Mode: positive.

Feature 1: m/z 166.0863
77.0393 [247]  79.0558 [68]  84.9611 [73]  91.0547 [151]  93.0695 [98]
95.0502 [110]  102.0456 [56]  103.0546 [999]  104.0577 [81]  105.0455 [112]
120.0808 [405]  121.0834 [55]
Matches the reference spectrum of Phenylalanine. Formula C9H11NO2, ion [M+H]+, structure NC(Cc1ccccc1)C(=O)O. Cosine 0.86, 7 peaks. RT = 1.0 min.
Peak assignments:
- 120.0808: C8H10N+ phenylalanine immonium
- 103.0546: C8H7+
- 93.0695: C7H9+ (*Cc1ccccc1)
- 91.0547: C7H7+ benzyl/tropylium
- 77.0393: C6H5+ phenyl

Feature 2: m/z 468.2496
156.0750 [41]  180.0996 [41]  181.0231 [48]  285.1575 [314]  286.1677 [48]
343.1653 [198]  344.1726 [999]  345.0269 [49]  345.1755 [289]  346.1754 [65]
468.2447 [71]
Ion formula C26H34N3O5+; adduct and structure open. Possibly formed in the source. RT = 4.2 min.
Peak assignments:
- 468.2447: C26H34N3O5+ (precursor)
- 344.1726: C19H24N2O4+•
- 343.1653: C19H23N2O4+
- 285.1575: C14H23NO5+•

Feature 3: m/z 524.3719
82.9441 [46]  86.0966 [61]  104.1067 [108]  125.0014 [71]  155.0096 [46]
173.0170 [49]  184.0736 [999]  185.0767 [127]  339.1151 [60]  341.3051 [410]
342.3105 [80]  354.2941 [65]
Level 3: LPC 18:0 | C26H54NO7P | [M+H]+. RT = 7.3 min.
Peak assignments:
- 341.3051: C21H41O3+
- 184.0736: C5H15NO4P+
- 155.0096: C3H8O5P+
- 104.1067: C5H14NO+
- 86.0966: C5H12N+

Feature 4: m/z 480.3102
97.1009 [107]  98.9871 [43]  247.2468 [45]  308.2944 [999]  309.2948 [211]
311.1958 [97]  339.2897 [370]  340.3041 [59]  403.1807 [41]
Level 3: LPE 18:1 | C23H46NO7P | [M+H]+. The chain is known only by its carbons and double bonds. RT = 6.8 min.
Peak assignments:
- 339.2897: C21H39O3+
- 308.2944: C20H38NO+
- 97.1009: C7H13+

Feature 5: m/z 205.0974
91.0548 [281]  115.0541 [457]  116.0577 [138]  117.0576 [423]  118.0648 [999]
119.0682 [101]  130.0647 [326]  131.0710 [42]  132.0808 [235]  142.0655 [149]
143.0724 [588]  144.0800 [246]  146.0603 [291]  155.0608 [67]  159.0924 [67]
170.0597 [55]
[M+H]+ of Tryptophan (C11H12N2O2); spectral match. C(N)(Cc1c[nH]c2ccccc12)C(=O)O. RT = 2.5 min.
Peak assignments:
- 170.0597: C11H8NO+
- 159.0924: C10H11N2+ tryptophan immonium
- 155.0608: C10H7N2+
- 146.0603: C9H8NO+
- 144.0800: C10H10N+
- 143.0724: C10H9N+•
- 142.0655: C10H8N+
- 132.0808: C9H10N+ (*Cc1c[nH]c2ccccc12)
- 130.0647: C9H8N+ indolylmethyl (quinolinium)
- 118.0648: C8H8N+ (*c1c[nH]c2ccccc12)
- 117.0576: C8H7N+•
- 115.0541: C9H7+
- 91.0548: C7H7+

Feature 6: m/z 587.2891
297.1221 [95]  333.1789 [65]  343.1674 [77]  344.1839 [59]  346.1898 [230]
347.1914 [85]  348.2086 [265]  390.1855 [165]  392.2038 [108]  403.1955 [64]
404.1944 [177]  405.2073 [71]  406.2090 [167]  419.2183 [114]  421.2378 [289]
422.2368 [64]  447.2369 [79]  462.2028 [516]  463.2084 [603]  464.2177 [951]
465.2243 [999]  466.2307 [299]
Likely formula C33H38N4O6 ([M+H]+, ion C33H39N4O6+). RT = 4.8 min.
Candidates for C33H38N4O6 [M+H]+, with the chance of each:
- C=CC1=C(C)C(Cc2[nH]c(C=c3[nH]c(=CC4=NC(=O)C(C)C4=CC)c(C)c3CCC(=O)O)c(CCC(=O)O)c2C)NC1=O (30%)
- other (70%)
Peak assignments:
- 465.2243: C26H31N3O5+•
- 464.2177: C26H30N3O5+
- 462.2028: C26H28N3O5+
- 419.2183: C22H31N2O6+
- 406.2090: C21H30N2O6+•
- 404.1944: C21H28N2O6+•
- 390.1855: C28H24NO+
- 346.1898: C19H26N2O4+•

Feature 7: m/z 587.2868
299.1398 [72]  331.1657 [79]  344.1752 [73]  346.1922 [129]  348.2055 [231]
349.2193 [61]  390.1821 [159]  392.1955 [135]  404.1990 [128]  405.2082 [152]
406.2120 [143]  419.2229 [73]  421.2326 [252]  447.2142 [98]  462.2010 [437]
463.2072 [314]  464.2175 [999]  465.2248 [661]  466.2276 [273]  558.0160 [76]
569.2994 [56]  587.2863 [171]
Likely formula C33H38N4O6 ([M+H]+, ion C33H39N4O6+). Likely class: Tetrapyrroles and derivatives. RT = 4.9 min.
Candidates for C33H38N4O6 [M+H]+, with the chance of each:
- C=CC1=C(C)C(Cc2[nH]c(C=c3[nH]c(=CC4=NC(=O)C(C)C4=CC)c(C)c3CCC(=O)O)c(CCC(=O)O)c2C)NC1=O (30%)
- other (70%)
Peak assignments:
- 587.2863: C33H39N4O6+ (precursor)
- 465.2248: C26H31N3O5+•
- 464.2175: C26H30N3O5+
- 462.2010: C26H28N3O5+
- 421.2326: C22H33N2O6+
- 406.2120: C24H28N3O3+
- 392.1955: C23H26N3O3+
- 390.1821: C23H24N3O3+
- 348.2055: C19H28N2O4+•
- 346.1922: C22H24N3O+
- 344.1752: C22H22N3O+
- 331.1657: C18H23N2O4+
- 299.1398: C17H19N2O3+

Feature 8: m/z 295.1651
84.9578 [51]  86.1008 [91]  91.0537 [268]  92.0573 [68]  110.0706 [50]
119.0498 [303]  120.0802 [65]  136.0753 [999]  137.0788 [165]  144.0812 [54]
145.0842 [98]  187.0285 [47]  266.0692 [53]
[M+H]+ of C15H22N2O4: H-Tyr-Leu-OH, CC(C)CC(NC(=O)C(N)Cc1ccc(O)cc1)C(=O)O, or an isomer much like it. RT = 3.0 min.
Candidates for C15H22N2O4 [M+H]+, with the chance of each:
- H-Tyr-Leu-OH, CC(C)CC(NC(=O)C(N)Cc1ccc(O)cc1)C(=O)O (39%)
- H-Tyr-Ile-OH, CCC(C)C(NC(=O)C(N)Cc1ccc(O)cc1)C(=O)O (9%)
- other (52%)
Peak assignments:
- 144.0812: C10H10N+
- 136.0753: C8H10NO+
- 120.0802: C8H10N+
- 119.0498: C8H7O+
- 91.0537: C7H7+

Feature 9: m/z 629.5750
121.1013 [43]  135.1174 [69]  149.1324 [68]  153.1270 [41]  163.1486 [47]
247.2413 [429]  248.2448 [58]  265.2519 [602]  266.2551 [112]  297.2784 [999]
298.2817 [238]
Ion formula C38H77O6+; adduct and structure open. RT = 8.6 min.
Peak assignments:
- 297.2784: C19H37O2+
- 265.2519: C18H33O+
- 247.2413: C18H31+
- 163.1486: C12H19+
- 153.1270: C10H17O+
- 149.1324: C11H17+
- 135.1174: C10H15+
- 121.1013: C9H13+

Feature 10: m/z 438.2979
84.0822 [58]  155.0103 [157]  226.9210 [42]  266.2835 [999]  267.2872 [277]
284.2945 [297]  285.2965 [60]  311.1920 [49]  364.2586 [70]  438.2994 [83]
Likely formula C21H44NO6P ([M+H]+, ion C21H45NO6P+). RT = 6.8 min.
Peak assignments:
- 438.2994: C21H45NO6P+ (precursor)
- 284.2945: C18H38NO+
- 266.2835: C18H36N+
- 155.0103: C3H8O5P+

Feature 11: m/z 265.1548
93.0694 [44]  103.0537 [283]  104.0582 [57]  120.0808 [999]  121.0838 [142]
Tentative: Phenylalanylvaline (C14H20N2O3, [M+H]+), CC(C)C(NC(=O)C(N)Cc1ccccc1)C(=O)O, or a close isomer. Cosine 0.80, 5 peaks. RT = 2.8 min.
Peak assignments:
- 120.0808: C8H10N+
- 103.0537: C8H7+

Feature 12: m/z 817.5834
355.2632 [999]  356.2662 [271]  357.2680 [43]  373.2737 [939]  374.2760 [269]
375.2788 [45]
Ion formula C48H81O10+; adduct and structure open. Likely class: Steroids and steroid derivatives. RT = 5.5 min.
Candidates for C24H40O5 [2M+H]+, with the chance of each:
- cholic acid, CC(CCC(=O)O)C1CCC2C3C(O)CC4CC(O)CCC4(C)C3CC(O)C12C (30%)
- other (70%)
Peak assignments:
- 373.2737: C24H37O3+
- 355.2632: C24H35O2+

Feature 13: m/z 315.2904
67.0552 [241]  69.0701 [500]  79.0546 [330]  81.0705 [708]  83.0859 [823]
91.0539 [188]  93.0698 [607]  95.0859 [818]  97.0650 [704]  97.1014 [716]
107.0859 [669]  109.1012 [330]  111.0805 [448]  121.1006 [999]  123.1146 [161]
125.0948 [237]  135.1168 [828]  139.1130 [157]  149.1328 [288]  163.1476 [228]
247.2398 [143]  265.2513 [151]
Likely formula C19H38O3 ([M+H]+, ion C19H39O3+). RT = 8.6 min.
Peak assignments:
- 163.1476: C12H19+
- 149.1328: C11H17+
- 135.1168: C10H15+
- 121.1006: C9H13+
- 111.0805: C7H11O+
- 109.1012: C8H13+
- 107.0859: C8H11+
- 97.1014: C7H13+
- 97.0650: C6H9O+
- 95.0859: C7H11+
- 93.0698: C7H9+
- 91.0539: C7H7+
- 83.0859: C6H11+
- 81.0705: C6H9+
- 79.0546: C6H7+
- 69.0701: C5H9+
- 67.0552: C5H7+

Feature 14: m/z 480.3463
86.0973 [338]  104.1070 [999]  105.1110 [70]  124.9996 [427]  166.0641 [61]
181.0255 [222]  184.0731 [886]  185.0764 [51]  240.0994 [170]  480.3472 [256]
Ion formula C24H51NO6P+; adduct and structure open. RT = 6.9 min.
Peak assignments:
- 480.3472: C24H51NO6P+ (precursor)
- 240.0994: C8H19NO5P+
- 184.0731: C5H15NO4P+
- 181.0255: C5H10O5P+
- 124.9996: C2H6O4P+
- 104.1070: C5H14NO+
- 86.0973: C5H12N+

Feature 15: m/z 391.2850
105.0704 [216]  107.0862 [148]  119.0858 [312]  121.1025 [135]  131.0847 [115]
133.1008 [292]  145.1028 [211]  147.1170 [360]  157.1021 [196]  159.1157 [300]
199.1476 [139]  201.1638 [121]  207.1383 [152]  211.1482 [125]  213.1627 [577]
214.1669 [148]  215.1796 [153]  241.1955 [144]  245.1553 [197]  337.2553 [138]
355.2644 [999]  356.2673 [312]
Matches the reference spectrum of cholic acid. Formula C24H40O5, ion [M+H-H2O]+, structure CC(CCC(=O)O)C1CCC2C3C(O)CC4CC(O)CCC4(C)C3CC(O)C12C. No standard was run, so an isomer is possible. RT = 5.4 min.
Peak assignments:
- 355.2644: C24H35O2+
- 241.1955: C18H25+
- 215.1796: C16H23+
- 211.1482: C16H19+
- 207.1383: C13H19O2+
- 201.1638: C15H21+
- 199.1476: C15H19+
- 157.1021: C12H13+
- 147.1170: C11H15+
- 133.1008: C10H13+
- 131.0847: C10H11+
- 119.0858: C9H11+
- 107.0862: C8H11+
- 105.0704: C8H9+

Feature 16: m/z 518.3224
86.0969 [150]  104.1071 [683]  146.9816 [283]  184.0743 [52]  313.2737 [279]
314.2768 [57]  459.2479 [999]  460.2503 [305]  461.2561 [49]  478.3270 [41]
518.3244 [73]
[M+Na]+ of LPC 16:0, C24H50NO7P; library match, given at the level the spectrum supports. Branching and the place of the chain on the backbone are not determined. RT = 6.7 min.
Peak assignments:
- 518.3244: C24H50NNaO7P+ (precursor)
- 459.2479: C21H41NaO7P+
- 313.2737: C19H37O3+
- 146.9816: C2H5NaO4P+
- 104.1071: C5H14NO+
- 86.0969: C5H12N+

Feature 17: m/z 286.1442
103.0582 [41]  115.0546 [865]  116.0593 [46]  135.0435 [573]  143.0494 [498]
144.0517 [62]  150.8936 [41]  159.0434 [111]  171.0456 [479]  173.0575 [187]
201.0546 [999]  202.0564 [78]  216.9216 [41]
Putatively Piperine (C17H19NO3, [M+H]+): O=C(C=CC=Cc1ccc2c(c1)OCO2)N1CCCCC1. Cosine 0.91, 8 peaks. RT = 5.9 min.
Peak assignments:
- 201.0546: C12H9O3+ (*C(=O)C=CC=Cc1ccc2c(c1)OCO2)
- 159.0434: C10H7O2+
- 143.0494: C10H7O+
- 135.0435: C8H7O2+
- 115.0546: C9H7+

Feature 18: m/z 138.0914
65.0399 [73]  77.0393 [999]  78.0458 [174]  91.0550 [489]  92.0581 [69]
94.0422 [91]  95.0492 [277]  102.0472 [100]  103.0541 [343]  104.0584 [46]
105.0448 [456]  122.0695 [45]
Ion formula C8H12NO+; adduct and structure open. RT = 0.6 min.
Peak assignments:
- 103.0541: C8H7+
- 102.0472: C8H6+•
- 95.0492: C6H7O+
- 91.0550: C7H7+
- 78.0458: C6H6+•
- 77.0393: C6H5+

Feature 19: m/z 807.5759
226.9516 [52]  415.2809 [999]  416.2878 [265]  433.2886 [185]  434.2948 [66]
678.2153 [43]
Ion formula C48H80NaO8+; adduct and structure open. Likely class: Steroids and steroid derivatives. RT = 6.2 min.
Peak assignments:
- 415.2809: C24H40NaO4+

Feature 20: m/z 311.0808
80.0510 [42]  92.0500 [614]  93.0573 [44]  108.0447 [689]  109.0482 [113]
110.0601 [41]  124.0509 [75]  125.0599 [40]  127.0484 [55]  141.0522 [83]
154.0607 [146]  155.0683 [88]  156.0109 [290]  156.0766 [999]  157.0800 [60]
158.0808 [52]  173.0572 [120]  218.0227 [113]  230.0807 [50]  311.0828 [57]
C12H14N4O4S, seen as [M+H]+. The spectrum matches Sulfadimethoxine, COc1cc(NS(=O)(=O)c2ccc(N)cc2)nc(OC)n1 (MSI level 2). Could also be Sulfadoxine (COc1ncnc(NS(=O)(=O)c2ccc(N)cc2)c1OC). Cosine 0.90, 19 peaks. RT = 4.3 min.
Peak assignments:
- 311.0828: C12H15N4O4S+ (precursor)
- 218.0227: C6H8N3O4S+
- 156.0766: C6H10N3O2+
- 156.0109: C6H6NO2S+
- 154.0607: C6H8N3O2+
- 125.0599: C7H9O2+
- 124.0509: C5H6N3O+
- 110.0601: C6H8NO+
- 108.0447: C6H6NO+
- 92.0500: C6H6N+

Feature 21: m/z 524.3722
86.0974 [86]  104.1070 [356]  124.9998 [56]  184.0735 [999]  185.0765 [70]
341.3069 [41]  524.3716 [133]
Fragments are those of a lysophosphatidylcholine. Mass fits LPC 18:0, C26H54NO7P, as [M+H]+. The spectrum gives chain length, not branching or attachment site. RT = 7.4 min.
Peak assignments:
- 524.3716: C26H55NO7P+ (precursor)
- 341.3069: C21H41O3+
- 184.0735: C5H15NO4P+
- 124.9998: C2H6O4P+
- 104.1070: C5H14NO+
- 86.0974: C5H12N+

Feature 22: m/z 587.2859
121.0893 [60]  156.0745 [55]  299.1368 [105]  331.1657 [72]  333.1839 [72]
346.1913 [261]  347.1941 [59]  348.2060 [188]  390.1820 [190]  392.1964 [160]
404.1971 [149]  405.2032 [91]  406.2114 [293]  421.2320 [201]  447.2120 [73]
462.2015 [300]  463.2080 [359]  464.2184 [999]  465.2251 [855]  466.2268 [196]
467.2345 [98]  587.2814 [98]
Likely formula C33H38N4O6 ([M+H]+, ion C33H39N4O6+). RT = 4.9 min.
Candidates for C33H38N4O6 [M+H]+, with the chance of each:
- C=CC1=C(C)C(Cc2[nH]c(C=c3[nH]c(=CC4=NC(=O)C(C)C4=CC)c(C)c3CCC(=O)O)c(CCC(=O)O)c2C)NC1=O (22%)
- other (78%)
Peak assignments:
- 587.2814: C33H39N4O6+ (precursor)
- 467.2345: C30H31N2O3+
- 465.2251: C26H31N3O5+•
- 464.2184: C26H30N3O5+
- 462.2015: C26H28N3O5+
- 421.2320: C22H33N2O6+
- 406.2114: C24H28N3O3+
- 405.2032: C21H29N2O6+
- 404.1971: C24H26N3O3+
- 392.1964: C23H26N3O3+
- 390.1820: C23H24N3O3+
- 348.2060: C22H26N3O+
- 346.1913: C22H24N3O+
- 331.1657: C18H23N2O4+
- 299.1368: C14H21NO6+•

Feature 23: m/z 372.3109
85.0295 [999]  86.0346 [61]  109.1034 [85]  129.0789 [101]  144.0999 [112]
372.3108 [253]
Ion formula C21H42NO4+; adduct and structure open. RT = 6.5 min.
Peak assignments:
- 372.3108: C21H42NO4+ (precursor)
- 85.0295: C4H5O2+

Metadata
Organism or sample type: Homo sapiens
Acquired on: maXis
Clinical group: Crohn's disease
Material: feces
Dataset: IBD 200 Human Fecal and Serum Samples 020520
Tags: human, fecal, IBD
Accession: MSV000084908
